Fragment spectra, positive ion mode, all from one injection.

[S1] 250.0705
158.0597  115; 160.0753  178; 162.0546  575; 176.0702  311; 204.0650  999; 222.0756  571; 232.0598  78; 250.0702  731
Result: Ion C12H12NO5+, likely [M+H]+ of C12H11NO5; structure open. Elutes at 0.8 min.
Peak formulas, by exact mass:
- 158.0597 = C10H8NO+ (C2H4O4 lost)
- 160.0753 = C10H10NO+ (C2H2O4 lost)
- 162.0546 = C9H8NO2+ (C3H4O3 lost)
- 176.0702 = C10H10NO2+ (C2H2O3 lost)
- 204.0650 = C11H10NO3+ (CH2O2 lost)
- 222.0756 = C11H12NO4+ (CO lost)
- 232.0598 = C12H10NO4+ (H2O lost)
- 250.0702 = C12H12NO5+ precursor

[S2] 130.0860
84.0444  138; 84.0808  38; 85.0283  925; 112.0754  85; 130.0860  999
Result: Ion C6H12NO2+, likely [M+H]+ of C6H11NO2; structure open. Elutes at 1.0 min.
Peak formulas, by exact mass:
- 84.0444 = C4H6NO+ (C2H6O lost)
- 84.0808 = C5H10N+ (CH2O2 lost)
- 85.0283 = C4H5O2+ (C2H7N lost)
- 112.0754 = C6H10NO+ (H2O lost)
- 130.0860 = C6H12NO2+ precursor

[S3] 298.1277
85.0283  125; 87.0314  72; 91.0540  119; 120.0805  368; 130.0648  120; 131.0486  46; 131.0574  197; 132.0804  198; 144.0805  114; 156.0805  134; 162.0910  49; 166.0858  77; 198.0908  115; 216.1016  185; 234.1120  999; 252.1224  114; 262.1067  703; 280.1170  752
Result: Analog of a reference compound (O=CC(NC(Cc1ccccc1)C(=O)O)C(O)C(O)C(O)CO); mass difference -30.0106, -CH2O. (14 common, 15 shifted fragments) Ion C14H20NO6+, neutral C14H19NO6. Treat the relationship as a lead only. Elutes at 0.6 min.
Peak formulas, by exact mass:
- 85.0283 = C4H5O2+
- 91.0540 = C7H7+
- 120.0805 = C8H10N+
- 130.0648 = C9H8N+
- 131.0486 = C9H7O+
- 132.0804 = C9H10N+
- 144.0805 = C10H10N+
- 156.0805 = C11H10N+
- 162.0910 = C10H12NO+
- 166.0858 = C9H12NO2+
- 198.0908 = C13H12NO+
- 216.1016 = C13H14NO2+ (CH6O4 lost)
- 234.1120 = C13H16NO3+ (CH2O2 + H2O lost)
- 252.1224 = C13H18NO4+ (CH2O2 lost)
- 262.1067 = C14H16NO4+ (2 H2O lost)
- 280.1170 = C14H18NO5+ (H2O lost)

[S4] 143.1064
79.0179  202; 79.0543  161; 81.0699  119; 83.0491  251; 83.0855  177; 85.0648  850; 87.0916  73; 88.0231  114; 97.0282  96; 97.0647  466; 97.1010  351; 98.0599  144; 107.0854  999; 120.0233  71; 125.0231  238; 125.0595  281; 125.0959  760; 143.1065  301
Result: Ion C8H15O2+, likely [M+H]+ of C8H14O2; structure open. Elutes at 0.9 min.
Peak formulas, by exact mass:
- 79.0543 = C6H7+ (C2H8O2 lost)
- 81.0699 = C6H9+ (C2H6O2 lost)
- 83.0491 = C5H7O+ (C3H8O lost)
- 83.0855 = C6H11+ (C2H4O2 lost)
- 85.0648 = C5H9O+ (C3H6O lost)
- 97.0647 = C6H9O+ (C2H6O lost)
- 97.1010 = C7H13+ (CH2O2 lost)
- 107.0854 = C8H11+ (2 H2O lost)
- 125.0959 = C8H13O+ (H2O lost)
- 143.1065 = C8H15O2+ precursor

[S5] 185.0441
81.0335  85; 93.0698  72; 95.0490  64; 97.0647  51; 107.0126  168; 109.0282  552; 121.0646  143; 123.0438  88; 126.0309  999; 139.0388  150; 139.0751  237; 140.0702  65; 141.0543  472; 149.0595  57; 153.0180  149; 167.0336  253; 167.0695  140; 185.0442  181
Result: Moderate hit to 4-O-methylgallic acid, COc1c(O)cc(C(=O)O)cc1O; C8H8O5 as [M+H]+. The formula is firmer than the structure. Compound class: Benzenoids > Benzene and substituted derivatives. Elutes at 0.9 min.
Peak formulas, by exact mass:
- 81.0335 = C5H5O+
- 95.0490 = C6H7O+ (C2H2O4 lost)
- 109.0282 = C6H5O2+ (C2H4O3 lost)
- 123.0438 = C7H7O2+ (CH2O3 lost)
- 126.0309 = C6H6O3+•
- 139.0388 = C7H7O3+ (CH2O2 lost)
- 141.0543 = C7H9O3+ (CO2 lost)
- 153.0180 = C7H5O4+ (CH4O lost)
- 167.0336 = C8H7O4+ (H2O lost)
- 185.0442 = C8H9O5+ precursor

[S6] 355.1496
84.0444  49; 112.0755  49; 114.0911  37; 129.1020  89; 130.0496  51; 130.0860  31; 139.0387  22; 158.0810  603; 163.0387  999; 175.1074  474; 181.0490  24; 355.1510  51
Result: Level 4: C16H22N2O7 | [M+H]+. Elutes at 0.6 min.
Peak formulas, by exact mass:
- 84.0444 = C4H6NO+
- 112.0755 = C6H10NO+
- 129.1020 = C6H13N2O+
- 130.0496 = C5H8NO3+
- 158.0810 = C7H12NO3+
- 163.0387 = C9H7O3+
- 175.1074 = C7H15N2O3+
- 355.1510 = C16H23N2O7+ precursor

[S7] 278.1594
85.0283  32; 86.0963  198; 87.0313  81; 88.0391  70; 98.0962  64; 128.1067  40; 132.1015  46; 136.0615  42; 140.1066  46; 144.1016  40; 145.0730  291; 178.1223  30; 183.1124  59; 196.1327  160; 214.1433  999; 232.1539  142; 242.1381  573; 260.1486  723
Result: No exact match. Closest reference: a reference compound, CC(C)CC(NC(C=O)C(O)C(O)C(O)CO)C(=O)O ([M+H]+ 294.1547), shifted by -15.9949 (-O). (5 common, 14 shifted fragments) So [M+H]+ of C12H23NO6. The formula is firmer than the structure. Elutes at 0.5 min.
Peak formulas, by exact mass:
- 85.0283 = C4H5O2+
- 86.0963 = C5H12N+
- 128.1067 = C7H14NO+
- 132.1015 = C6H14NO2+
- 140.1066 = C8H14NO+
- 178.1223 = C11H16NO+
- 196.1327 = C11H18NO2+ (CH6O4 lost)
- 214.1433 = C11H20NO3+ (CH2O2 + H2O lost)
- 232.1539 = C11H22NO4+ (CH2O2 lost)
- 242.1381 = C12H20NO4+ (2 H2O lost)
- 260.1486 = C12H22NO5+ (H2O lost)

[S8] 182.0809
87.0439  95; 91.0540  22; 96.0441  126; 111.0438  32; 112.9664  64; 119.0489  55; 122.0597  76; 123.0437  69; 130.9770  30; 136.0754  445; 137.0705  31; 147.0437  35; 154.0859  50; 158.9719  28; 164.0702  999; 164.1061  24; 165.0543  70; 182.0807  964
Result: Ion C9H12NO3+, likely [M+H]+ of C9H11NO3; structure open. Elutes at 0.5 min.
Peak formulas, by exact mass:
- 87.0439 = C4H7O2+ (C5H5NO lost)
- 96.0441 = C5H6NO+ (C4H6O2 lost)
- 119.0489 = C8H7O+ (CH5NO2 lost)
- 122.0597 = C7H8NO+ (C2H4O2 lost)
- 123.0437 = C7H7O2+ (C2H5NO lost)
- 136.0754 = C8H10NO+ (CH2O2 lost)
- 154.0859 = C8H12NO2+ (CO lost)
- 164.0702 = C9H10NO2+ (H2O lost)
- 165.0543 = C9H9O3+ (NH3 lost)
- 182.0807 = C9H12NO3+ precursor

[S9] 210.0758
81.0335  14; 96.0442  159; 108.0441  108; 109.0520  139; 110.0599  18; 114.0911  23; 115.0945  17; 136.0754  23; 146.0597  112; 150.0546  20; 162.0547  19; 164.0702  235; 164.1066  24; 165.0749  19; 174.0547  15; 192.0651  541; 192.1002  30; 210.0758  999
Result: Composition C10H12NO4+; not identified further. Elutes at 0.5 min.
Peak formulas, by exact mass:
- 96.0442 = C5H6NO+
- 108.0441 = C6H6NO+
- 109.0520 = C6H7NO+•
- 136.0754 = C8H10NO+ (C2H2O3 lost)
- 146.0597 = C9H8NO+ (CH2O2 + H2O lost)
- 164.0702 = C9H10NO2+ (CH2O2 lost)
- 192.0651 = C10H10NO3+ (H2O lost)
- 210.0758 = C10H12NO4+ precursor

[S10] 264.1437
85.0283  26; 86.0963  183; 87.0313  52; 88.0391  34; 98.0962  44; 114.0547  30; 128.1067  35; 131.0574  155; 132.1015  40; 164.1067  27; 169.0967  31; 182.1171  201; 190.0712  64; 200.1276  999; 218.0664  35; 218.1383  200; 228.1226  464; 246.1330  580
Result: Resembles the [M+H]+ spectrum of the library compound (CC(C)CC(NC(C=O)C(O)C(O)C(O)CO)C(=O)O, m/z 294.1547); the precursor differs by -CH2O. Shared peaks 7, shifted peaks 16. That gives C11H21NO6 ([M+H]+). The link is tentative. Elutes at 0.4 min.
Peak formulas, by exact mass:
- 85.0283 = C4H5O2+
- 86.0963 = C5H12N+
- 88.0391 = C3H6NO2+
- 98.0962 = C6H12N+
- 114.0547 = C5H8NO2+
- 128.1067 = C7H14NO+
- 132.1015 = C6H14NO2+
- 164.1067 = C10H14NO+
- 182.1171 = C10H16NO2+ (CH6O4 lost)
- 190.0712 = C7H12NO5+ (C4H10O lost)
- 200.1276 = C10H18NO3+ (CH2O2 + H2O lost)
- 218.1383 = C10H20NO4+ (CH2O2 lost)
- 228.1226 = C11H18NO4+ (2 H2O lost)
- 246.1330 = C11H20NO5+ (H2O lost)

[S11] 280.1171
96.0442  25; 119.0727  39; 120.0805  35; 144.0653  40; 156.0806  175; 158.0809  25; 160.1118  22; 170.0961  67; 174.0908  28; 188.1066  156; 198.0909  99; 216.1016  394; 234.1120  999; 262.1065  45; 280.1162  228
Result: Ion C14H18NO5+, likely [M+H]+ of C14H17NO5; structure open. Elutes at 0.8 min.
Peak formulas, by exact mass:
- 156.0806 = C11H10N+
- 170.0961 = C12H12N+
- 188.1066 = C12H14NO+ (C2H4O4 lost)
- 198.0909 = C13H12NO+ (CH6O4 lost)
- 216.1016 = C13H14NO2+ (CH2O2 + H2O lost)
- 234.1120 = C13H16NO3+ (CH2O2 lost)
- 262.1065 = C14H16NO4+ (H2O lost)
- 280.1162 = C14H18NO5+ precursor

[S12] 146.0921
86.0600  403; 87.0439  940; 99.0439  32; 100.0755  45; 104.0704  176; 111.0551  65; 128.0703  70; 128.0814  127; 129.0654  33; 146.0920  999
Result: Neutral formula C5H11N3O2 ([M+H]+); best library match 4-guanidinobutanoic acid, SMILES N=C(N)NCCCC(=O)O. Compound class: Organic acids and derivatives > Carboxylic acids and derivatives. Elutes at 0.4 min.
Peak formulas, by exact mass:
- 86.0600 = C4H8NO+ (CH4N2O lost)
- 87.0439 = C4H7O2+ (piece *CCCC(=O)O)
- 104.0704 = C4H10NO2+ (CH2N2 lost)
- 111.0551 = C5H7N2O+ (H2O + NH3 lost)
- 128.0814 = C5H10N3O+ (H2O lost)
- 129.0654 = C5H9N2O2+ (NH3 lost)
- 146.0920 = C5H12N3O2+ precursor

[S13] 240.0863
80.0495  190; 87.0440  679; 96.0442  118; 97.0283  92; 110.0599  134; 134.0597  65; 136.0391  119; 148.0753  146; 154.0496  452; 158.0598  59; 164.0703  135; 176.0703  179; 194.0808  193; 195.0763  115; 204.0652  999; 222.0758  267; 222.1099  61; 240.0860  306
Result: Ion C11H14NO5+, likely [M+H]+ of C11H13NO5; structure open. Elutes at 0.7 min.
Peak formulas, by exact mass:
- 80.0495 = C5H6N+
- 87.0440 = C4H7O2+
- 96.0442 = C5H6NO+
- 97.0283 = C5H5O2+
- 110.0599 = C6H8NO+
- 134.0597 = C8H8NO+
- 136.0391 = C7H6NO2+
- 148.0753 = C9H10NO+ (C2H4O4 lost)
- 154.0496 = C7H8NO3+ (C4H6O2 lost)
- 158.0598 = C10H8NO+ (CH6O4 lost)
- 164.0703 = C9H10NO2+ (C2H4O3 lost)
- 176.0703 = C10H10NO2+ (CH2O2 + H2O lost)
- 194.0808 = C10H12NO3+ (CH2O2 lost)
- 204.0652 = C11H10NO3+ (2 H2O lost)
- 222.0758 = C11H12NO4+ (H2O lost)
- 240.0860 = C11H14NO5+ precursor
Ranked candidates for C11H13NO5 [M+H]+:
- O=C(O)CCCNc1cc(C(=O)O)ccc1O (in silico): 0.13
- Nc1ccc(C(=O)O)cc1OCCCC(=O)O (in silico): 0.04
- none of these: 0.83

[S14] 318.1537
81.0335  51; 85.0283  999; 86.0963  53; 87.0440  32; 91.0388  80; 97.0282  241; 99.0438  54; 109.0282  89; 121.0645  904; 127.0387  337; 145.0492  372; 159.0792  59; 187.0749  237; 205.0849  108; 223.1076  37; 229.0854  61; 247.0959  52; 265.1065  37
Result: Composition C14H24NO7+; not identified further. Likely class: Organooxygen compounds. Elutes at 1.0 min.
Peak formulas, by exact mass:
- 81.0335 = C5H5O+
- 85.0283 = C4H5O2+
- 91.0388 = C3H7O3+
- 97.0282 = C5H5O2+
- 99.0438 = C5H7O2+
- 109.0282 = C6H5O2+
- 121.0645 = C8H9O+
- 127.0387 = C6H7O3+
- 145.0492 = C6H9O4+
- 159.0792 = C11H11O+
- 187.0749 = C12H11O2+
- 205.0849 = C12H13O3+
- 229.0854 = C14H13O3+ (H11NO4 lost)
- 247.0959 = C14H15O4+ (H9NO3 lost)

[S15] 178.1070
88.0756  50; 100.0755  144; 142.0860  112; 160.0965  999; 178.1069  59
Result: Ion C7H16NO4+, likely [M+H]+ of C7H15NO4; structure open. Likely class: Organooxygen compounds. Elutes at 0.4 min.
Peak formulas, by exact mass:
- 88.0756 = C4H10NO+ (C3H6O3 lost)
- 100.0755 = C5H10NO+ (C2H6O3 lost)
- 142.0860 = C7H12NO2+ (2 H2O lost)
- 160.0965 = C7H14NO3+ (H2O lost)
- 178.1069 = C7H16NO4+ precursor
Ranked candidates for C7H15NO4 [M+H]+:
- CCNC(C=O)C(O)C(O)CO (in silico): 0.18
- none of these: 0.82

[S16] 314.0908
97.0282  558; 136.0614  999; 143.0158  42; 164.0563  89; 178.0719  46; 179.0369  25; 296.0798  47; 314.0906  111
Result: C11H15N5O4S, seen as [M+H]+. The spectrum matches 5'-Deoxy-5'-(methylsulfinyl)adenosine, CS(=O)CC1OC(n2cnc3c(N)ncnc32)C(O)C1O (MSI level 2). (Nucleosides, nucleotides, and analogues / 5'-deoxyribonucleosides). Elutes at 0.4 min.
Peak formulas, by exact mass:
- 97.0282 = C5H5O2+
- 136.0614 = C5H6N5+ protonated adenine
- 143.0158 = C6H7O2S+
- 164.0563 = C6H6N5O+
- 178.0719 = C7H8N5O+
- 314.0906 = C11H16N5O4S+ precursor

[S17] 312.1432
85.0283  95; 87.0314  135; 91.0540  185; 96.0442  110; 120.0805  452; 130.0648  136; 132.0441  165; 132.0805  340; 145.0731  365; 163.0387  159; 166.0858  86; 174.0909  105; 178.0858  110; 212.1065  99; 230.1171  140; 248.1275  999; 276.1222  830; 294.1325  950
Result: Ion C15H22NO6+, likely [M+H]+ of C15H21NO6; structure open. Elutes at 1.0 min.
Peak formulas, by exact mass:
- 85.0283 = C4H5O2+
- 91.0540 = C7H7+
- 96.0442 = C5H6NO+
- 120.0805 = C8H10N+
- 130.0648 = C9H8N+
- 132.0441 = C8H6NO+
- 132.0805 = C9H10N+
- 163.0387 = C9H7O3+
- 166.0858 = C9H12NO2+
- 174.0909 = C11H12NO+
- 178.0858 = C10H12NO2+
- 212.1065 = C14H14NO+
- 230.1171 = C14H16NO2+ (CH6O4 lost)
- 248.1275 = C14H18NO3+ (CH2O2 + H2O lost)
- 276.1222 = C15H18NO4+ (2 H2O lost)
- 294.1325 = C15H20NO5+ (H2O lost)
Ranked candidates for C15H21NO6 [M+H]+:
- CC1OC(O)(CNC(Cc2ccccc2)C(=O)O)C(O)C1O (in silico): 0.13
- none of these: 0.87

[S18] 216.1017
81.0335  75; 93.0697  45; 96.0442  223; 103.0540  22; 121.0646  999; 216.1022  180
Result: Ion C13H14NO2+, likely [M+H]+ of C13H13NO2; structure open. Elutes at 0.9 min.
Peak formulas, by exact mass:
- 81.0335 = C5H5O+
- 93.0697 = C7H9+
- 96.0442 = C5H6NO+
- 121.0646 = C8H9O+ (C5H5NO lost)
- 216.1022 = C13H14NO2+ precursor
Ranked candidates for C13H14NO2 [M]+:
- Oc1ccc(CC[n+]2cccc(O)c2)cc1 (in silico): 0.19
- none of these: 0.81

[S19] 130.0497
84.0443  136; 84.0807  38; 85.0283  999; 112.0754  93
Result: Composition C5H8NO3+; not identified further. May be an in-source fragment. Elutes at 0.4 min.
Peak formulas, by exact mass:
- 84.0443 = C4H6NO+ (CH2O2 lost)
- 85.0283 = C4H5O2+ (CH3NO lost)

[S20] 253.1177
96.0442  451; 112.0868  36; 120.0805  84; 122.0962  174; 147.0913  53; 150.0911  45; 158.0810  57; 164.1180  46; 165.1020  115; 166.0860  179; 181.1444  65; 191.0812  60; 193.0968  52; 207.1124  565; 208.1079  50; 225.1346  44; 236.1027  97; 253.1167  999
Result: Composition C12H17N2O4+; not identified further. Likely class: Carboxylic acids and derivatives. Elutes at 0.6 min.
Peak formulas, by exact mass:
- 96.0442 = C5H6NO+
- 120.0805 = C8H10N+
- 122.0962 = C8H12N+
- 147.0913 = C9H11N2+
- 150.0911 = C9H12NO+
- 158.0810 = C7H12NO3+ (C5H5NO lost)
- 165.1020 = C9H13N2O+ (C3H4O3 lost)
- 166.0860 = C9H12NO2+ (C3H5NO2 lost)
- 191.0812 = C10H11N2O2+ (C2H6O2 lost)
- 193.0968 = C10H13N2O2+ (C2H4O2 lost)
- 207.1124 = C11H15N2O2+ (CH2O2 lost)
- 253.1167 = C12H17N2O4+ precursor

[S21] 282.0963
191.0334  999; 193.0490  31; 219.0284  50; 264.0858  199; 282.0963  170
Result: Composition C13H16NO6+; not identified further. Elutes at 1.0 min.
Peak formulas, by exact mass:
- 191.0334 = C10H7O4+ (C3H9NO2 lost)
- 219.0284 = C11H7O5+ (C2H9NO lost)
- 264.0858 = C13H14NO5+ (H2O lost)
- 282.0963 = C13H16NO6+ precursor

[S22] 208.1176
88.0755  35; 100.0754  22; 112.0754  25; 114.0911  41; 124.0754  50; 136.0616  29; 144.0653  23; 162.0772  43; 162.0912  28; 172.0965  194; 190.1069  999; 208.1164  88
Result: Ion C8H18NO5+, likely [M+H]+ of C8H17NO5; structure open. Likely class: Organooxygen compounds. Elutes at 0.5 min.
Peak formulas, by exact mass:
- 114.0911 = C6H12NO+ (C2H6O4 lost)
- 124.0754 = C7H10NO+ (CH8O4 lost)
- 172.0965 = C8H14NO3+ (2 H2O lost)
- 190.1069 = C8H16NO4+ (H2O lost)
- 208.1164 = C8H18NO5+ precursor

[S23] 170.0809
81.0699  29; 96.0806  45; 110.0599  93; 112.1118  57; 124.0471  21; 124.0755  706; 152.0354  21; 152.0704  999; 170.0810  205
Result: Ion C8H12NO3+, likely [M+H]+ of C8H11NO3; structure open. Elutes at 0.8 min.
Peak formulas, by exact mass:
- 96.0806 = C6H10N+ (C2H2O3 lost)
- 110.0599 = C6H8NO+ (C2H4O2 lost)
- 124.0755 = C7H10NO+ (CH2O2 lost)
- 152.0704 = C8H10NO2+ (H2O lost)
- 170.0810 = C8H12NO3+ precursor

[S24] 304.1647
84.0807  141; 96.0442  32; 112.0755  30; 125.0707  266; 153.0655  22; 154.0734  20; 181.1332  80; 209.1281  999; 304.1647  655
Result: Formula C16H21N3O3 ([M+H]+), rings plus double bonds: 8. No structure assigned. Elutes at 0.7 min.
Peak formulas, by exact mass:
- 84.0807 = C5H10N+
- 125.0707 = C6H9N2O+
- 181.1332 = C10H17N2O+
- 209.1281 = C11H17N2O2+ (C5H5NO lost)
- 304.1647 = C16H22N3O3+ precursor

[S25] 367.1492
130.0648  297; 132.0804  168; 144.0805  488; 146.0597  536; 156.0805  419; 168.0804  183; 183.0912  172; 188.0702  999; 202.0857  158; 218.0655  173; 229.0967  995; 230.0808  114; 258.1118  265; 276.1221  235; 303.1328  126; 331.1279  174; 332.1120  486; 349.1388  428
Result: Tentative: 1-beta-D-Glucopyranosyl-L-tryptophan (C17H22N2O7, [M+H]+), NC(Cc1cn(C2OC(CO)C(O)C(O)C2O)c2ccccc12)C(=O)O, or a close isomer. Compound class: Nucleosides, nucleotides, and analogues > Nucleoside and nucleotide analogues. Elutes at 0.8 min.
Peak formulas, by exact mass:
- 130.0648 = C9H8N+
- 132.0804 = C9H10N+
- 144.0805 = C10H10N+
- 146.0597 = C9H8NO+
- 156.0805 = C11H10N+
- 168.0804 = C12H10N+
- 183.0912 = C12H11N2+
- 188.0702 = C11H10NO2+
- 202.0857 = C12H12NO2+
- 218.0655 = C8H12NO6+
- 229.0967 = C13H13N2O2+
- 230.0808 = C13H12NO3+
- 258.1118 = C15H16NO3+
- 276.1221 = C15H18NO4+ (C2H5NO3 lost)
- 303.1328 = C16H19N2O4+ (CH2O2 + H2O lost)
- 332.1120 = C17H18NO6+ (H2O + NH3 lost)

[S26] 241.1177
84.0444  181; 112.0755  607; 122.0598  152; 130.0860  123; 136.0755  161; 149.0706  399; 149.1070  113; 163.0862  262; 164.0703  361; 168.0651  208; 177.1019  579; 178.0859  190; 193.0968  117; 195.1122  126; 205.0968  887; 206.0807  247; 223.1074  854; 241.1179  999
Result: Composition C11H17N2O4+; not identified further. Elutes at 0.9 min.
Peak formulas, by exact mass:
- 84.0444 = C4H6NO+
- 112.0755 = C6H10NO+
- 122.0598 = C7H8NO+
- 130.0860 = C6H12NO2+
- 136.0755 = C8H10NO+
- 149.0706 = C8H9N2O+ (C3H8O3 lost)
- 149.1070 = C9H13N2+ (C2H4O4 lost)
- 163.0862 = C9H11N2O+ (C2H6O3 lost)
- 164.0703 = C9H10NO2+ (C2H7NO2 lost)
- 168.0651 = C8H10NO3+ (C3H7NO lost)
- 177.1019 = C10H13N2O+ (CH2O2 + H2O lost)
- 178.0859 = C10H12NO2+ (CH5NO2 lost)
- 193.0968 = C10H13N2O2+ (CH4O2 lost)
- 195.1122 = C10H15N2O2+ (CH2O2 lost)
- 205.0968 = C11H13N2O2+ (2 H2O lost)
- 206.0807 = C11H12NO3+ (H2O + NH3 lost)
- 223.1074 = C11H15N2O3+ (H2O lost)
- 241.1179 = C11H17N2O4+ precursor

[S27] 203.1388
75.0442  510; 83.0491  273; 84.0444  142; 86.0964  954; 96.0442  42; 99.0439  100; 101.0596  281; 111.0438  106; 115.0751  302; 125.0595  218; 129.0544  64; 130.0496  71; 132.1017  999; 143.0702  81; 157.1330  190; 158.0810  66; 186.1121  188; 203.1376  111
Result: Ion C9H19N2O3+, likely [M+H]+ of C9H18N2O3; structure open. Elutes at 0.7 min.
Peak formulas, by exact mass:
- 75.0442 = C3H7O2+
- 83.0491 = C5H7O+
- 84.0444 = C4H6NO+
- 86.0964 = C5H12N+
- 96.0442 = C5H6NO+
- 99.0439 = C5H7O2+
- 101.0596 = C5H9O2+
- 111.0438 = C6H7O2+ (C3H12N2O lost)
- 115.0751 = C6H11O2+ (C3H8N2O lost)
- 125.0595 = C7H9O2+ (C2H10N2O lost)
- 129.0544 = C6H9O3+ (C3H10N2 lost)
- 130.0496 = C5H8NO3+ (C4H11N lost)
- 132.1017 = C6H14NO2+ (C3H5NO lost)
- 143.0702 = C7H11O3+ (C2H8N2 lost)
- 157.1330 = C8H17N2O+ (CH2O2 lost)
- 158.0810 = C7H12NO3+ (C2H7N lost)
- 186.1121 = C9H16NO3+ (NH3 lost)
- 203.1376 = C9H19N2O3+ precursor
Ranked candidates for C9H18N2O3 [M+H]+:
- Ala-Ile, CCC(C)C(NC(=O)C(C)N)C(=O)O: 0.12
- Ala-Leu, CC(C)CC(NC(=O)C(C)N)C(=O)O: 0.10
- none of these: 0.78

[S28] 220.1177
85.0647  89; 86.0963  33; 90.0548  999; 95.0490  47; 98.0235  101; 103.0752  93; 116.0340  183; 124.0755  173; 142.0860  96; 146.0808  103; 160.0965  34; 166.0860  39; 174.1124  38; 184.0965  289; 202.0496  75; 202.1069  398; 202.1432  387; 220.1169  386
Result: Neutral formula C9H17NO5 ([M+H]+); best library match pantothenic acid, SMILES CC(C)(CO)C(O)C(=O)NCCC(=O)O. Belongs to Organooxygen compounds. Elutes at 0.6 min.
Peak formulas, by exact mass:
- 85.0647 = C5H9O+
- 86.0963 = C5H12N+
- 90.0548 = C3H8NO2+
- 95.0490 = C6H7O+
- 98.0235 = C4H4NO2+
- 103.0752 = C5H11O2+ (piece *C(O)C(C)(C)CO)
- 116.0340 = C4H6NO3+ (piece *C(=O)NCCC(=O)O)
- 124.0755 = C7H10NO+ (C2H8O4 lost)
- 142.0860 = C7H12NO2+ (C2H6O3 lost)
- 160.0965 = C7H14NO3+ (piece *CNC(=O)C(O)C(C)(C)CO)
- 166.0860 = C9H12NO2+ (3 H2O lost)
- 174.1124 = C8H16NO3+ (CH2O2 lost)
- 184.0965 = C9H14NO3+ (2 H2O lost)
- 202.1069 = C9H16NO4+ (H2O lost)
- 220.1169 = C9H18NO5+ precursor

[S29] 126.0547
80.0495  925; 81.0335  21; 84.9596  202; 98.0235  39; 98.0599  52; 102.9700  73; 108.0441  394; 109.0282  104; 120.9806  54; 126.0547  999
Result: Ion C6H8NO2+, likely [M+H]+ of C6H7NO2; structure open. Likely class: Phenols. Elutes at 1.0 min.
Peak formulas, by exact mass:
- 80.0495 = C5H6N+ (CH2O2 lost)
- 98.0235 = C4H4NO2+ (C2H4 lost)
- 98.0599 = C5H8NO+ (CO lost)
- 108.0441 = C6H6NO+ (H2O lost)
- 109.0282 = C6H5O2+ (NH3 lost)
- 126.0547 = C6H8NO2+ precursor
Ranked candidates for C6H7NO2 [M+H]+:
- 4-aminobenzene-1,3-diol, Nc1ccc(O)cc1O: 0.08
- 4-Aminocatechol, Nc1ccc(O)c(O)c1: 0.08
- 3-aminobenzene-1,2-diol, Nc1cccc(O)c1O: 0.07
- 2-aminobenzene-1,3-diol, Nc1c(O)cccc1O: 0.05
- aminohydroquinone, Nc1cc(O)ccc1O: 0.04
- none of these: 0.68

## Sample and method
Instrument: Q Exactive
Extract: methanol-water (1:1)
Method: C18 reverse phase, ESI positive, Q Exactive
Run type: standard
Material: tea stain extract
Project: phase2 1000 teeth
